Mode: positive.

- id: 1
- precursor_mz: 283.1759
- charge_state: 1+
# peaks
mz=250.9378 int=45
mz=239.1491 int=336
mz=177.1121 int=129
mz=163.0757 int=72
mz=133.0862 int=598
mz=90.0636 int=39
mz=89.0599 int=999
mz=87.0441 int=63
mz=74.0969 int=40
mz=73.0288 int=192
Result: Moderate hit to Hexaethylene glycol, OCCOCCOCCOCCOCCOCCO; C12H26O7 as [M+H]+. The formula is firmer than the structure. Observed at 0.1 min.
Peaks: m/z 239.1491 C10H23O6+; m/z 177.1121 C8H17O4+; m/z 133.0862 C6H13O3+; m/z 89.0599 C4H9O2+; m/z 87.0441 C4H7O2+

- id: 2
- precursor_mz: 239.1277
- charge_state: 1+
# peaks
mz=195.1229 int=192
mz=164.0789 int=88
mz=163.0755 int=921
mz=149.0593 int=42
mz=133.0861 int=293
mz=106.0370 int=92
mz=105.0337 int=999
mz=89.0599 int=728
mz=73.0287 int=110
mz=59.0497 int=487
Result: Ion C13H19O4+, likely [M+H]+ of C13H18O4; structure open. Observed at 0.1 min.
Peaks: m/z 163.0755 C10H11O2+; m/z 149.0593 C9H9O2+; m/z 133.0861 C6H13O3+; m/z 105.0337 C7H5O+; m/z 89.0599 C4H9O2+; m/z 73.0287 C3H5O2+; m/z 59.0497 C3H7O+
Structure candidates for C13H18O4 [M+H]+, most likely first: 2-[2-(2-methoxyethoxy)ethoxy]-1-phenylethanone, COCCOCCOCC(=O)c1ccccc1, p=14%; 1-(2-hydroxypropoxy)propan-2-yl benzoate, CC(O)COCC(C)OC(=O)c1ccccc1, p=9%; other, p=77%

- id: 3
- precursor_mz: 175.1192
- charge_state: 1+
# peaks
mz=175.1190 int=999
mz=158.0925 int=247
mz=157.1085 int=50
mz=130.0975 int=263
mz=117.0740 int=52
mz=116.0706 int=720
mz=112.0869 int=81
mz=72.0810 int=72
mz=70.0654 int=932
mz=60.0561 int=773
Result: Level 2: Arginine | C6H14N4O2 | [M+H]+ | N=C(N)NCCCC(N)C(=O)O. Belongs to Organic acids and derivatives / Carboxylic acids and derivatives. Observed at 0.3 min.
Peaks: m/z 175.1190 C6H15N4O2+ (precursor); m/z 158.0925 C6H12N3O2+; m/z 157.1085 C6H13N4O+; m/z 130.0975 C5H12N3O+; m/z 116.0706 C5H10NO2+; m/z 112.0869 C5H10N3+; m/z 72.0810 C4H10N+; m/z 70.0654 C4H8N+

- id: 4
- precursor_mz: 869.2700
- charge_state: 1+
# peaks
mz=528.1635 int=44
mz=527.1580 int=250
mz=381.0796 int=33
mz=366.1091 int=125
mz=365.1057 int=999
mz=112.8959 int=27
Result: Unassigned. Observed at 0.3 min.

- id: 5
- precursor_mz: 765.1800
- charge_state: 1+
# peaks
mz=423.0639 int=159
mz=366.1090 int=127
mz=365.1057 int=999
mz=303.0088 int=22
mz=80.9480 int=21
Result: Unknown. Observed at 0.3 min.

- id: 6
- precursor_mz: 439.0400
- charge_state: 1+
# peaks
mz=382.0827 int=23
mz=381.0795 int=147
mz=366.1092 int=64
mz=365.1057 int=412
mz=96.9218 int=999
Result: Not annotated. Observed at 0.3 min.

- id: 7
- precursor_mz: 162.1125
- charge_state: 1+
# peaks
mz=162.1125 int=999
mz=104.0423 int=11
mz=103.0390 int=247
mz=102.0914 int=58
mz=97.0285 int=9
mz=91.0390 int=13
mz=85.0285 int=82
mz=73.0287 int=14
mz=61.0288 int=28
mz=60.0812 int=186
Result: The ion is C7H16NO3+. Observed at 0.3 min.
Peaks: m/z 162.1125 C7H16NO3+ (precursor); m/z 103.0390 C4H7O3+; m/z 102.0914 C5H12NO+; m/z 91.0390 C3H7O3+; m/z 85.0285 C4H5O2+; m/z 73.0287 C3H5O2+; m/z 61.0288 C2H5O2+; m/z 60.0812 C3H10N+

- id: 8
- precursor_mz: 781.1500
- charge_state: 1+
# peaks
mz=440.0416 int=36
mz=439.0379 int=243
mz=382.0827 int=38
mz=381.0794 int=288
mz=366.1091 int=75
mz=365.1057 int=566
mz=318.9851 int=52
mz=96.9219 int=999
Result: Not annotated. Observed at 0.3 min.

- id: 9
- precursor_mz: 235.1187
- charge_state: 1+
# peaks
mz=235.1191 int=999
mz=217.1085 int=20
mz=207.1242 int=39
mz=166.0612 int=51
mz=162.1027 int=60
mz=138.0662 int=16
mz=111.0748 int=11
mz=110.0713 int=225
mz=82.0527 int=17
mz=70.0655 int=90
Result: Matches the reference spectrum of Cyclo(his-pro). Formula C11H14N4O2, ion [M+H]+, structure O=C1NC(Cc2cnc[nH]2)C(=O)N2CCCC12. Belongs to Organic acids and derivatives / Carboxylic acids and derivatives. Observed at 0.3 min.
Peaks: m/z 235.1191 C11H15N4O2+ (precursor); m/z 217.1085 C11H13N4O+; m/z 207.1242 C10H15N4O+; m/z 166.0612 C7H8N3O2+; m/z 162.1027 C9H12N3+; m/z 138.0662 C6H8N3O+; m/z 110.0713 C5H8N3+; m/z 70.0655 C4H8N+

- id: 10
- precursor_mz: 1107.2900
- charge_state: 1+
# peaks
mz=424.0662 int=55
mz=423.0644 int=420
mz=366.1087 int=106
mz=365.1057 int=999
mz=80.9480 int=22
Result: Unassigned. Observed at 0.3 min.

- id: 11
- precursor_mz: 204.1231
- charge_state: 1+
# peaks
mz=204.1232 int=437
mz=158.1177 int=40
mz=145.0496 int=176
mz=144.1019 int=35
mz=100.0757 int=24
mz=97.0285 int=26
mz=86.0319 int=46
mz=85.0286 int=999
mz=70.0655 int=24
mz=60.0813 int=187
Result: Putatively Acetylcarnitine (C9H18NO4, [M]+): CC(=O)OC(CC(=O)O)C[N+](C)(C)C Shorthand CAR 2:0. Compound class: Fatty Acyls. Observed at 0.3 min.
Peaks: m/z 204.1232 C9H18NO4+ (precursor); m/z 145.0496 C6H9O4+; m/z 144.1019 C7H14NO2+; m/z 85.0286 C4H5O2+ acylcarnitine marker; m/z 60.0813 C3H10N+ protonated trimethylamine

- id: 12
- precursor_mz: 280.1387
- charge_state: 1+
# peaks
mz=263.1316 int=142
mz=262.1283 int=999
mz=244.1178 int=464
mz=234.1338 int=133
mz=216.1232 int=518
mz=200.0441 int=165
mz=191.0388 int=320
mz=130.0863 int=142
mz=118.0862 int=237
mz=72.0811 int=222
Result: Ion C11H22NO7+, likely [M+H]+ of C11H21NO7; structure open. Class: Carboxylic acids and derivatives. Observed at 0.3 min.
Peaks: m/z 262.1283 C11H20NO6+; m/z 244.1178 C11H18NO5+; m/z 234.1338 C10H20NO5+; m/z 216.1232 C10H18NO4+; m/z 130.0863 C6H12NO2+; m/z 118.0862 C5H12NO2+; m/z 72.0811 C4H10N+
Structure candidates for C11H21NO7 [M+H]+, most likely first: N-(1-Deoxy-1-fructosyl)valine, CC(C)C(NCC1(O)OC(CO)C(O)C1O)C(=O)O, p=15%; CC(C)C(NCC(=O)C(O)C(O)C(O)CO)C(=O)O, p=8%; N-(1-deoxy-fructopyranos-1-yl)-valine betaine, CC(C)C(NCC1(O)OCC(O)C(O)C1O)C(=O)O, p=7%; other, p=70%

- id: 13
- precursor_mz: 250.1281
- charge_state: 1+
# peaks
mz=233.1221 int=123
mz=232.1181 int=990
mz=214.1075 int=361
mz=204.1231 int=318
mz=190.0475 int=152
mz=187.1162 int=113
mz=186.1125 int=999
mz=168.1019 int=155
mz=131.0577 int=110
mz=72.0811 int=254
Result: Ion C10H20NO6+, likely [M+H]+ of C10H19NO6; structure open. Class: Carboxylic acids and derivatives. Observed at 0.4 min.
Peaks: m/z 232.1181 C10H18NO5+; m/z 214.1075 C10H16NO4+; m/z 204.1231 C9H18NO4+; m/z 186.1125 C9H16NO3+; m/z 168.1019 C9H14NO2+; m/z 72.0811 C4H10N+
Structure candidates for C10H19NO6 [M+H]+, most likely first: CC(C)C(NCC1(O)OCC(O)C1O)C(=O)O (in silico), p=14%; CC(C)C(NCC(=O)C(O)C(O)CO)C(=O)O, p=13%; O=C(O)CCCCNCC1(O)OCC(O)C1O, p=4%; other, p=69%

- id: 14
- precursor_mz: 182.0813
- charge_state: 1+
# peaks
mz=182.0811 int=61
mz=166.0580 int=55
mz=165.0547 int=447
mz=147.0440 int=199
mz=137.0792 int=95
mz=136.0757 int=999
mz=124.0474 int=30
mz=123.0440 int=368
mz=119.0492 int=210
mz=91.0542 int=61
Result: [M+H]+ of Tyrosine (C9H11NO3); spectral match. NC(Cc1ccc(O)cc1)C(=O)O. Compound class: Carboxylic acids and derivatives. Observed at 0.4 min.
Peaks: m/z 182.0811 C9H12NO3+ (precursor); m/z 165.0547 C9H9O3+; m/z 147.0440 C9H7O2+; m/z 136.0757 C8H10NO+; m/z 123.0440 C7H7O2+; m/z 119.0492 C8H7O+; m/z 91.0542 C7H7+

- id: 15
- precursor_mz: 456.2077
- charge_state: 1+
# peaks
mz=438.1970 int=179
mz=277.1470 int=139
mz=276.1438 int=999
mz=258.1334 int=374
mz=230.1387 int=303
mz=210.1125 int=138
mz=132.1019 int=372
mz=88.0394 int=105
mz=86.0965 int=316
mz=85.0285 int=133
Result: The ion is C18H34NO12+. Observed at 0.4 min.
Peaks: m/z 438.1970 C18H32NO11+; m/z 276.1438 C12H22NO6+; m/z 258.1334 C12H20NO5+; m/z 230.1387 C11H20NO4+; m/z 210.1125 C11H16NO3+; m/z 132.1019 C6H14NO2+; m/z 88.0394 C3H6NO2+; m/z 86.0965 C5H12N+; m/z 85.0285 C4H5O2+

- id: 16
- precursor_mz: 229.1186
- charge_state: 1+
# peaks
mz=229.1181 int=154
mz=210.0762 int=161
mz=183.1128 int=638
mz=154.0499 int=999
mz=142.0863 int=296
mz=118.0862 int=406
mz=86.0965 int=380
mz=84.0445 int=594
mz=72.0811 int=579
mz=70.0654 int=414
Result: Ion C10H17N2O4+, likely [M+H]+ of C10H16N2O4; structure open. Observed at 0.4 min.
Peaks: m/z 229.1181 C10H17N2O4+ (precursor); m/z 183.1128 C9H15N2O2+; m/z 154.0499 C7H8NO3+; m/z 142.0863 C7H12NO2+; m/z 118.0862 C5H12NO2+; m/z 86.0965 C5H12N+; m/z 84.0445 C4H6NO+; m/z 72.0811 C4H10N+; m/z 70.0654 C4H8N+
Structure candidates for C10H16N2O4 [M+H]+, most likely first: Pyroglutamylvaline, CC(C)C(NC(=O)C1CCC(=O)N1)C(=O)O, p=22%; other, p=78%

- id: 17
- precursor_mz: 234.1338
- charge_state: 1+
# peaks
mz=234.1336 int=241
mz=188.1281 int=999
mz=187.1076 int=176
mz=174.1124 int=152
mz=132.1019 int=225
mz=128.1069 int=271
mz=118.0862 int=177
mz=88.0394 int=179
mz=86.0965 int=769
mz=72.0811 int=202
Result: Ion C10H20NO5+, likely [M+H]+ of C10H19NO5; structure open. Class: Carboxylic acids and derivatives. Observed at 0.4 min.
Peaks: m/z 234.1336 C10H20NO5+ (precursor); m/z 188.1281 C9H18NO3+; m/z 174.1124 C8H16NO3+; m/z 132.1019 C6H14NO2+; m/z 128.1069 C7H14NO+; m/z 118.0862 C5H12NO2+; m/z 88.0394 C3H6NO2+; m/z 86.0965 C5H12N+; m/z 72.0811 C4H10N+
Structure candidates for C10H19NO5 [M+H]+, most likely first: CC(C)CC(NCC(O)CC(=O)O)C(=O)O (in silico), p=11%; CC(C)CC(NC(=O)CC(O)CO)C(=O)O (in silico), p=3%; other, p=86%

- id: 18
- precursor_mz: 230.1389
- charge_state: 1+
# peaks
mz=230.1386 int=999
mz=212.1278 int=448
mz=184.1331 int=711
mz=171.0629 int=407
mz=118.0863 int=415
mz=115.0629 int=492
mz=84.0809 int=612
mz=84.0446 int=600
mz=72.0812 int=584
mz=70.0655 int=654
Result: The ion is C11H20NO4+. Class: Carboxylic acids and derivatives. Observed at 0.5 min.
Peaks: m/z 230.1386 C11H20NO4+ (precursor); m/z 212.1278 C11H18NO3+; m/z 184.1331 C10H18NO2+; m/z 118.0863 C5H12NO2+; m/z 84.0809 C5H10N+; m/z 84.0446 C4H6NO+; m/z 72.0812 C4H10N+; m/z 70.0655 C4H8N+

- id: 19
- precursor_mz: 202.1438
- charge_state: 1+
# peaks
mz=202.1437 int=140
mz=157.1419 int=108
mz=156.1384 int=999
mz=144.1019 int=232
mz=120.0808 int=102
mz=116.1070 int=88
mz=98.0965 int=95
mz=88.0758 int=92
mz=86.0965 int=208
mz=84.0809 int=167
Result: The ion is C10H20NO3+. Class: Carboxylic acids and derivatives. Observed at 0.5 min.
Peaks: m/z 202.1437 C10H20NO3+ (precursor); m/z 156.1384 C9H18NO+; m/z 144.1019 C7H14NO2+; m/z 120.0808 C8H10N+; m/z 116.1070 C6H14NO+; m/z 98.0965 C6H12N+; m/z 88.0758 C4H10NO+; m/z 86.0965 C5H12N+; m/z 84.0809 C5H10N+

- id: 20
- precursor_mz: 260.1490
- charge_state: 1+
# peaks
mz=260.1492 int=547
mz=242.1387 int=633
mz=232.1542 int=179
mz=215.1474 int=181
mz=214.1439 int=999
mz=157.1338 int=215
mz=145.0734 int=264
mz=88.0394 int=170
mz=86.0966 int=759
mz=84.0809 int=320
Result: The ion is C12H22NO5+. Class: Carboxylic acids and derivatives. Observed at 0.5 min.
Peaks: m/z 260.1492 C12H22NO5+ (precursor); m/z 242.1387 C12H20NO4+; m/z 232.1542 C11H22NO4+; m/z 214.1439 C11H20NO3+; m/z 88.0394 C3H6NO2+; m/z 86.0966 C5H12N+; m/z 84.0809 C5H10N+

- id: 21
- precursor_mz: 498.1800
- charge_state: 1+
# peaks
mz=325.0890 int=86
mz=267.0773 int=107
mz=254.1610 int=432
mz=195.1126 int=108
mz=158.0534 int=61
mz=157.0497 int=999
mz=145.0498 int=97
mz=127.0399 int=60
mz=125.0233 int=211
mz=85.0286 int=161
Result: The ion is C19H32NO14+. Observed at 0.5 min.
Peaks: m/z 254.1610 C10H24NO6+; m/z 157.0497 C7H9O4+; m/z 145.0498 C6H9O4+; m/z 127.0399 C6H7O3+; m/z 125.0233 C6H5O3+; m/z 85.0286 C4H5O2+

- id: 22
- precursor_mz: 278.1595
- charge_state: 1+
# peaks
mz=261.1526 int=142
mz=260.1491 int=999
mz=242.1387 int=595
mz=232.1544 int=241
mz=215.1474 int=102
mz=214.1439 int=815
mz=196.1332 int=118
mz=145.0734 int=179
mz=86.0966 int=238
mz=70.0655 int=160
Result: Ion C12H24NO6+, likely [M+H]+ of C12H23NO6; structure open. Observed at 0.5 min.
Peaks: m/z 260.1491 C12H22NO5+; m/z 242.1387 C12H20NO4+; m/z 232.1544 C11H22NO4+; m/z 214.1439 C11H20NO3+; m/z 196.1332 C11H18NO2+; m/z 86.0966 C5H12N+; m/z 70.0655 C4H8N+

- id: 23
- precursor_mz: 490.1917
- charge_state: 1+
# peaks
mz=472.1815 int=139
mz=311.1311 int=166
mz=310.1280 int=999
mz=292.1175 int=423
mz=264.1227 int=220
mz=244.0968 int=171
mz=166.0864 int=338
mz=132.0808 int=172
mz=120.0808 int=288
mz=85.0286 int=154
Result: Ion C21H32NO12+, likely [M+H]+ of C21H31NO12; structure open. Class: Carboxylic acids and derivatives. Observed at 0.5 min.
Peaks: m/z 472.1815 C21H30NO11+; m/z 310.1280 C15H20NO6+; m/z 292.1175 C15H18NO5+; m/z 264.1227 C14H18NO4+; m/z 244.0968 C14H14NO3+; m/z 166.0864 C9H12NO2+; m/z 132.0808 C9H10N+; m/z 120.0808 C8H10N+; m/z 85.0286 C4H5O2+
Structure candidates for C21H31NO12 [M+H]+, most likely first: O=C(O)C(Cc1ccccc1)NCC1(O)OCC(O)C(OC2OC(CO)C(O)C(O)C2O)C1O, p=24%; O=C(O)C(Cc1ccccc1)NCC1(O)OC(CO)C(OC2OC(CO)C(O)C(O)C2O)C1O (in silico), p=6%; other, p=70%

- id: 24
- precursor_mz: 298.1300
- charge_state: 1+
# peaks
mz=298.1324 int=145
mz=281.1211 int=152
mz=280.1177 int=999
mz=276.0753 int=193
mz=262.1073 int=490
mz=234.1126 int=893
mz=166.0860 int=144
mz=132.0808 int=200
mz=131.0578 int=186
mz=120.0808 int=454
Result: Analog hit: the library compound | O=CC(NC(Cc1ccccc1)C(=O)O)C(O)C(O)C(O)CO | [M+H]+ | delta -30.0106 | -CH2O. That gives C14H19NO6 ([M+H]+). The scaffold is a hypothesis. Observed at 0.6 min.
Peaks: m/z 280.1177 C14H18NO5+; m/z 262.1073 C14H16NO4+; m/z 234.1126 C13H16NO3+; m/z 166.0860 C9H12NO2+; m/z 132.0808 C9H10N+; m/z 120.0808 C8H10N+

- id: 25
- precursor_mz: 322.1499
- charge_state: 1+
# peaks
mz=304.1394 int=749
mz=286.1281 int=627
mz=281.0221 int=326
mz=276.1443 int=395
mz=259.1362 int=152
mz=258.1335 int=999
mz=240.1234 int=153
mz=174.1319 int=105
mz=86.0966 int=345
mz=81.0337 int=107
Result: Ion C13H24NO8+, likely [M+H]+ of C13H23NO8; structure open. Class: Carboxylic acids and derivatives. Observed at 0.6 min.
Peaks: m/z 304.1394 C13H22NO7+; m/z 286.1281 C13H20NO6+; m/z 276.1443 C12H22NO6+; m/z 258.1335 C12H20NO5+; m/z 240.1234 C12H18NO4+; m/z 86.0966 C5H12N+; m/z 81.0337 C5H5O+

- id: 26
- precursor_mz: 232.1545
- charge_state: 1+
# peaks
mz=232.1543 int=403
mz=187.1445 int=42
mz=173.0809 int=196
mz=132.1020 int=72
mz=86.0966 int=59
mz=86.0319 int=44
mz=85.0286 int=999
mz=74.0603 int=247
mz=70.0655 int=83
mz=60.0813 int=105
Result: Lipid: CAR 4:0 (C11H21NO4, [M+H]+). Observed at 0.7 min.
Peaks: m/z 232.1543 C11H22NO4+ (precursor); m/z 173.0809 C8H13O4+; m/z 132.1020 C6H14NO2+; m/z 86.0966 C5H12N+; m/z 85.0286 C4H5O2+; m/z 74.0603 C3H8NO+; m/z 70.0655 C4H8N+; m/z 60.0813 C3H10N+

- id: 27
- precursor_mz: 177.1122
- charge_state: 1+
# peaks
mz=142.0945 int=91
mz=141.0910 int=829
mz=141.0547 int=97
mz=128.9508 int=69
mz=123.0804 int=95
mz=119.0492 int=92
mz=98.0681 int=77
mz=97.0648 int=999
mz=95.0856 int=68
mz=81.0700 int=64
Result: Ion C8H17O4+, likely [M+H]+ of C8H16O4; structure open. Observed at 0.7 min.
Peaks: m/z 141.0910 C8H13O2+; m/z 123.0804 C8H11O+; m/z 97.0648 C6H9O+; m/z 95.0856 C7H11+; m/z 81.0700 C6H9+
Structure candidates for C8H16O4 [M+H]+, most likely first: CC(O)C1(O)CCC(O)OC1C (in silico), p=18%; 2,3-Dihydropyrenophorolic acid, CC(O)CCC(O)CCC(=O)O, p=4%; other, p=78%

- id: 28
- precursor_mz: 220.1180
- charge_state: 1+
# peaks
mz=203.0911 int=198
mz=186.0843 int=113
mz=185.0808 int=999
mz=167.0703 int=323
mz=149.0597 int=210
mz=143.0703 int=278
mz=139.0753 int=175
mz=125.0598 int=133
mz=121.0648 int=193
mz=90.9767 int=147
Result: Ion C9H18NO5+, likely [M+NH4]+ of C9H14O5; structure open. Observed at 0.8 min.
Peaks: m/z 203.0911 C9H15O5+; m/z 185.0808 C9H13O4+; m/z 167.0703 C9H11O3+; m/z 149.0597 C9H9O2+; m/z 143.0703 C7H11O3+; m/z 139.0753 C8H11O2+; m/z 125.0598 C7H9O2+; m/z 121.0648 C8H9O+
Structure candidates for C9H14O5 [M+NH4]+, most likely first: 3-hydroxy-4-(6-oxooxan-2-yl)butanoic acid, O=C(O)CC(O)CC1CCCC(=O)O1, p=4%; 4-oxononanedioic acid, O=C(O)CCCCC(=O)CCC(=O)O, p=4%; O=C(O)CCC1CCC(CC(=O)O)O1 (in silico), p=3%; other, p=89%

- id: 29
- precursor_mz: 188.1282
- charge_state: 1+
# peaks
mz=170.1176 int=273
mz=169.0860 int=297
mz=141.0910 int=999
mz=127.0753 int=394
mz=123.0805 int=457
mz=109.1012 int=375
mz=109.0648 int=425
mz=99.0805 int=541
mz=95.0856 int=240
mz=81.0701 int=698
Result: The ion is C9H18NO3+. Observed at 0.8 min.
Peaks: m/z 170.1176 C9H16NO2+; m/z 141.0910 C8H13O2+; m/z 127.0753 C7H11O2+; m/z 123.0805 C8H11O+; m/z 109.1012 C8H13+; m/z 109.0648 C7H9O+; m/z 99.0805 C6H11O+; m/z 95.0856 C7H11+; m/z 81.0701 C6H9+

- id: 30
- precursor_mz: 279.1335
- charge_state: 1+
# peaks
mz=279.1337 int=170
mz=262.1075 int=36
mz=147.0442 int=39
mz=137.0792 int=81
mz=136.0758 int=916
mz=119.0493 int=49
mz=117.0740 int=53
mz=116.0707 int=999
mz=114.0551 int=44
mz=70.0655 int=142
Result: Level 2: tyrosyl-proline | C14H18N2O4 | [M+H]+ | NC(Cc1ccc(O)cc1)C(=O)N1CCCC1C(=O)O. (Organic acids and derivatives > Carboxylic acids and derivatives). Observed at 0.8 min.
Peaks: m/z 279.1337 C14H19N2O4+ (precursor); m/z 262.1075 C14H16NO4+; m/z 147.0442 C9H7O2+; m/z 136.0758 C8H10NO+ tyrosine immonium; m/z 119.0493 C8H7O+; m/z 116.0707 C5H10NO2+; m/z 114.0551 C5H8NO2+; m/z 70.0655 C4H8N+ pyrrolinium (proline/pyrrolidine immonium)

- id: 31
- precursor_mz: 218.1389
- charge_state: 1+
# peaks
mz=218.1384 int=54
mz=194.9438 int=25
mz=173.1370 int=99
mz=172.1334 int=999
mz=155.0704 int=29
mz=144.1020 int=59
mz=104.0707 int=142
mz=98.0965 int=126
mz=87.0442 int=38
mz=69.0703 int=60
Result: The ion is C10H20NO4+. Class: Carboxylic acids and derivatives. Observed at 0.9 min.
Peaks: m/z 218.1384 C10H20NO4+ (precursor); m/z 172.1334 C9H18NO2+; m/z 144.1020 C7H14NO2+; m/z 104.0707 C4H10NO2+; m/z 98.0965 C6H12N+; m/z 69.0703 C5H9+

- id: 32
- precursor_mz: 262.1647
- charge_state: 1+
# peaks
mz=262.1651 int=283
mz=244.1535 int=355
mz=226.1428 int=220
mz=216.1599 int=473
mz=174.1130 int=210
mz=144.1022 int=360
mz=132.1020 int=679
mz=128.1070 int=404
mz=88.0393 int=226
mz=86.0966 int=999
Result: Ion C12H24NO5+, likely [M+H]+ of C12H23NO5; structure open. Class: Carboxylic acids and derivatives. Observed at 0.9 min.
Peaks: m/z 262.1651 C12H24NO5+ (precursor); m/z 244.1535 C12H22NO4+; m/z 226.1428 C12H20NO3+; m/z 216.1599 C11H22NO3+; m/z 174.1130 C8H16NO3+; m/z 144.1022 C7H14NO2+; m/z 132.1020 C6H14NO2+; m/z 128.1070 C7H14NO+; m/z 88.0393 C3H6NO2+; m/z 86.0966 C5H12N+

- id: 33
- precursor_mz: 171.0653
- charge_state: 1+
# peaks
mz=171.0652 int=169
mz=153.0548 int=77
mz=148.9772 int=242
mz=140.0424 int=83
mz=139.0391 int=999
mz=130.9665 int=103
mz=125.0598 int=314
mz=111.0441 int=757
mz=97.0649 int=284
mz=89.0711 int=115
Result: Ion C8H11O4+, likely [M+H]+ of C8H10O4; structure open. Observed at 0.9 min.
Peaks: m/z 171.0652 C8H11O4+ (precursor); m/z 153.0548 C8H9O3+; m/z 139.0391 C7H7O3+; m/z 125.0598 C7H9O2+; m/z 111.0441 C6H7O2+; m/z 97.0649 C6H9O+

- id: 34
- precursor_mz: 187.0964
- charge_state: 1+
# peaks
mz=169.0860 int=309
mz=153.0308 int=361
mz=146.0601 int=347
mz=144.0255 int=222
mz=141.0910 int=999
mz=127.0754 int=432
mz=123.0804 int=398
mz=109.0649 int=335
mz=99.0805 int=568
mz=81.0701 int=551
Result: The ion is C9H15O4+. Observed at 0.9 min.
Peaks: m/z 169.0860 C9H13O3+; m/z 141.0910 C8H13O2+; m/z 127.0754 C7H11O2+; m/z 123.0804 C8H11O+; m/z 109.0649 C7H9O+; m/z 99.0805 C6H11O+; m/z 81.0701 C6H9+

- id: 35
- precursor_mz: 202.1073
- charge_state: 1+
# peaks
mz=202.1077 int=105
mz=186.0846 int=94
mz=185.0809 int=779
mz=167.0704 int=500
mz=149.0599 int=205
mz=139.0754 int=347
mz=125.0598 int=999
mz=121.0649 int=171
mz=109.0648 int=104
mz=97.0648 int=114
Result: The ion is C9H16NO4+. Observed at 0.9 min.
Peaks: m/z 202.1077 C9H16NO4+ (precursor); m/z 185.0809 C9H13O4+; m/z 167.0704 C9H11O3+; m/z 149.0599 C9H9O2+; m/z 139.0754 C8H11O2+; m/z 125.0598 C7H9O2+; m/z 121.0649 C8H9O+; m/z 109.0648 C7H9O+; m/z 97.0648 C6H9O+

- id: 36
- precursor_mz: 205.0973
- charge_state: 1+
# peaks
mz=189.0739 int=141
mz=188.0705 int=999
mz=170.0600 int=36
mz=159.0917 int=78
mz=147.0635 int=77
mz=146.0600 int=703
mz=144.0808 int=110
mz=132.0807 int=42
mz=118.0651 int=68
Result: C11H12N2O2, seen as [M+H]+. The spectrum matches Tryptophan, NC(Cc1c[nH]c2ccccc12)C(=O)O (MSI level 2). The isomer O=C(O)CNCc1c[nH]c2ccccc12 fits about as well. Class: Indoles and derivatives. Observed at 1.0 min.
Peaks: m/z 188.0705 C11H10NO2+; m/z 170.0600 C11H8NO+; m/z 159.0917 C10H11N2+; m/z 146.0600 C9H8NO+; m/z 144.0808 C10H10N+; m/z 132.0807 C9H10N+; m/z 118.0651 C8H8N+

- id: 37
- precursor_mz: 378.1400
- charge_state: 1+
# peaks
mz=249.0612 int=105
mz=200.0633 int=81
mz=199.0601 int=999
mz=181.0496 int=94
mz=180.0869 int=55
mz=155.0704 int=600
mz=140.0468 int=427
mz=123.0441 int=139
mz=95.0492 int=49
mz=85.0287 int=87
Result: [M+NH4]+ of C15H20O10: Glucosyringic acid, COc1cc(C(=O)O)cc(OC)c1OC1OC(CO)C(O)C(O)C1O, or an isomer much like it. Class: Tannins. Observed at 1.0 min.
Peaks: m/z 249.0612 C9H13O8+; m/z 199.0601 C9H11O5+; m/z 181.0496 C9H9O4+; m/z 180.0869 C6H14NO5+; m/z 155.0704 C8H11O3+; m/z 140.0468 C7H8O3+•; m/z 123.0441 C7H7O2+; m/z 95.0492 C6H7O+; m/z 85.0287 C4H5O2+
Structure candidates for C15H20O10 [M+NH4]+, most likely first: Glucosyringic acid, COc1cc(C(=O)O)cc(OC)c1OC1OC(CO)C(O)C(O)C1O, p=40%; Benzoic acid + 1O, 2MeO, O-Hex, COc1cc(C(=O)OC2OC(CO)C(O)C(O)C2O)cc(OC)c1O, p=12%; other, p=48%

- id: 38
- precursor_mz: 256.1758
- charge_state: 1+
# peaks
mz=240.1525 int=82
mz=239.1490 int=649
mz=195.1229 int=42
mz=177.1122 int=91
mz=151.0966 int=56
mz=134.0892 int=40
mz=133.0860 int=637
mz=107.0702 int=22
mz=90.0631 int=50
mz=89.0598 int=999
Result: Best structure, with high confidence: pentaethylene glycol, OCCOCCOCCOCCOCCO (C10H22O6, [M+NH4]+). Class: Organooxygen compounds. Observed at 1.0 min.
Peaks: m/z 239.1490 C10H23O6+; m/z 195.1229 C8H19O5+; m/z 177.1122 C8H17O4+; m/z 151.0966 C6H15O4+; m/z 133.0860 C6H13O3+; m/z 89.0598 C4H9O2+
Structure candidates for C10H22O6 [M+NH4]+, most likely first: pentaethylene glycol, OCCOCCOCCOCCOCCO, p=91%; other, p=9%

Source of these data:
Source: Homo sapiens
Mass spectrometer: Q Exactive
Extract: ethanol-water (9:1)
Time: day 6
Method: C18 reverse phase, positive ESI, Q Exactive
Material: oral cavity swab
Keywords: SEED, untargeted metabolomics, fecal
Repository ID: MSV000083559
